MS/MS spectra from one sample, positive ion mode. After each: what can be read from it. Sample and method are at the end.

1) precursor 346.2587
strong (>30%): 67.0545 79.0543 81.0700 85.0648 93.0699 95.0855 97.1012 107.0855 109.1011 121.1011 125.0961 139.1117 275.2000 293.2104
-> Likely formula C18H32O5 ([M+NH4]+, ion C18H36NO5+). Elutes at 3.1 min.

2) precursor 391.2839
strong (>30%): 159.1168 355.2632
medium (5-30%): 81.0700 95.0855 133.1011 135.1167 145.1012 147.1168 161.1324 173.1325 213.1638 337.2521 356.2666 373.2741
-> Likely formula C24H38O4 ([M+H]+, ion C24H39O4+). Elutes at 3.1 min.
Ranked candidates for C24H38O4 [M+H]+: 9% CC(CCC(=O)O)C1CCC2C3CC(=O)C4CC(O)CCC4(C)C3CCC12C; 5% 3beta,7beta-Dihydroxychol-5-en-24-oic Acid, CC(CCC(=O)O)C1CCC2C3C(O)C=C4CC(O)CCC4(C)C3CCC12C; 86% something else

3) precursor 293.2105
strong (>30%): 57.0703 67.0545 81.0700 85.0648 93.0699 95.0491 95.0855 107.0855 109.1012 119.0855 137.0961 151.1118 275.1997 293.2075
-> No annotation. Elutes at 3.1 min.

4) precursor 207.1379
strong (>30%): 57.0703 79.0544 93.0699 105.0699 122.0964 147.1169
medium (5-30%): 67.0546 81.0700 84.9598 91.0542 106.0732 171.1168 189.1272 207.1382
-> Fragment formulas: 147.1169 C11H15+, 105.0699 C8H9+, 93.0699 C7H9+, 79.0544 C6H7+. The ion is C13H19O2+. Elutes at 3.1 min.

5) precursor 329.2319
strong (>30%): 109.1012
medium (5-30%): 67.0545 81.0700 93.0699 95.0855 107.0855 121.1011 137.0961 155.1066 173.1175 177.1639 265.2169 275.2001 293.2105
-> The ion is C18H33O5+. Elutes at 3.2 min.

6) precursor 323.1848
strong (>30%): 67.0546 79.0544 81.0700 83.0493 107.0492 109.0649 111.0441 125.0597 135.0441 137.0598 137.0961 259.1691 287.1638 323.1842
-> Main product ions: 135.0441 C8H7O2+, 83.0493 C5H7O+. The ion is C18H27O5+. Elutes at 3.2 min.

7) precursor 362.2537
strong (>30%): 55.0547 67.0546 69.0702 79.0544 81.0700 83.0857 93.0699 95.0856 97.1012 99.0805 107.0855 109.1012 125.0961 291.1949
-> Likely formula C18H32O6 ([M+NH4]+, ion C18H36NO6+). Elutes at 3.2 min.

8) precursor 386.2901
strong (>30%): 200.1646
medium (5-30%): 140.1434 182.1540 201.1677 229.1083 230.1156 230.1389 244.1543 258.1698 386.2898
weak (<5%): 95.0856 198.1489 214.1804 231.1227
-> Fragment formulas: 230.1389 C11H20NO4+, 200.1646 C11H22NO2+, 140.1434 C9H18N+. Tentative composition C21H40NO5+. Elutes at 3.2 min.

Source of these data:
Source given for the study: environmental samples
Acquired on: Q Exactive
Preparation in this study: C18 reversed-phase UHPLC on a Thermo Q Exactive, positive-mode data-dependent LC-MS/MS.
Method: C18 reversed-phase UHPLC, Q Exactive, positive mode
Title: EMP 500 Metabolomics
